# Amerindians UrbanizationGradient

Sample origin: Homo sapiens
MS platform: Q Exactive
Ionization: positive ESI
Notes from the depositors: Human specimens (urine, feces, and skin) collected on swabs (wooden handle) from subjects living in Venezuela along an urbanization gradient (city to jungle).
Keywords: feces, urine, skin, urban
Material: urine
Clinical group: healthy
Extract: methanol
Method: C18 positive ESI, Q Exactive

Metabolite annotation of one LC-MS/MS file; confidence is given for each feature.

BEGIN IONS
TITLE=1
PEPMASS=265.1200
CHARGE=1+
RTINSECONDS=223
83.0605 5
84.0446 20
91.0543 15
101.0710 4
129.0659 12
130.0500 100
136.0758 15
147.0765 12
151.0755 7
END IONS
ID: Phenylacetylglutamine, NC(=O)CCC(NC(=O)Cc1ccccc1)C(=O)O; C13H16N2O4, [M+H]+. No standard was run. Likely class: Carboxylic acids and derivatives.
Peaks: 151.0755 C9H11O2+; 147.0765 C5H11N2O3+ from *NC(CCC(N)=O)C(=O)O; 136.0758 C8H10NO+ from *NC(=O)Cc1ccccc1; 130.0500 C5H8NO3+ from *C(CCC(N)=O)C(=O)O; 129.0659 C5H9N2O2+; 91.0543 C7H7+ benzyl/tropylium; 84.0446 C4H6NO+; 83.0605 C4H7N2+
Candidates for C13H16N2O4 [M+H]+, with the chance of each: 96% Phenylacetylglutamine, NC(=O)CCC(NC(=O)Cc1ccccc1)C(=O)O; 4% something else

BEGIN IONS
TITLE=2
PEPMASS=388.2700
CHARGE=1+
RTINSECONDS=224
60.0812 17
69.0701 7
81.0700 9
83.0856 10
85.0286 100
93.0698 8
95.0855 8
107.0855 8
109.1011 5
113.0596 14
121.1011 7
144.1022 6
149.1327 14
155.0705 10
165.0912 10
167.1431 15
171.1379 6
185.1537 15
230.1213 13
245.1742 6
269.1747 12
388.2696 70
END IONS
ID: CAR 13:1;O2, C20H37NO6, [M+H]+; acylcarnitine by its class-specific fragments.
Peaks: 388.2696 C20H38NO6+ precursor; 269.1747 C15H25O4+; 245.1742 C13H25O4+; 185.1537 C11H21O2+; 171.1379 C10H19O2+; 167.1431 C11H19O+; 165.0912 C10H13O2+; 155.0705 C8H11O3+; 149.1327 C11H17+; 144.1022 C7H14NO2+; 121.1011 C9H13+; 113.0596 C6H9O2+; 109.1011 C8H13+; 107.0855 C8H11+; 95.0855 C7H11+; 93.0698 C7H9+; 85.0286 C4H5O2+; 83.0856 C6H11+; 81.0700 C6H9+; 69.0701 C5H9+; 60.0812 C3H10N+

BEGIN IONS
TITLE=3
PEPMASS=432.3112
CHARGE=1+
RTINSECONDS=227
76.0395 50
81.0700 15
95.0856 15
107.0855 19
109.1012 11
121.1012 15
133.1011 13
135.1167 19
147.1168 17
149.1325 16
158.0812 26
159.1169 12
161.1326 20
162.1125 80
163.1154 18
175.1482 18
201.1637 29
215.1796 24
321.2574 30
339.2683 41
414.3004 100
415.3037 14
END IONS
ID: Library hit: Glycoursodeoxycholic acid; C26H43NO5; [M+H-H2O]+; CC(CCC(=O)NCC(=O)O)C1CCC2C3C(O)CC4CC(O)CCC4(C)C3CCC12C.
Peaks: 414.3004 C26H40NO3+ (H2O lost); 339.2683 C24H35O+ (C2H7NO3 lost); 321.2574 C24H33+; 215.1796 C16H23+; 201.1637 C15H21+; 175.1482 C13H19+; 161.1326 C12H17+; 159.1169 C12H15+; 158.0812 C7H12NO3+ from *C(C)CCC(=O)NCC(=O)O; 149.1325 C11H17+; 147.1168 C11H15+; 135.1167 C10H15+; 133.1011 C10H13+; 121.1012 C9H13+; 109.1012 C8H13+; 107.0855 C8H11+; 95.0856 C7H11+; 81.0700 C6H9+; 76.0395 C2H6NO2+
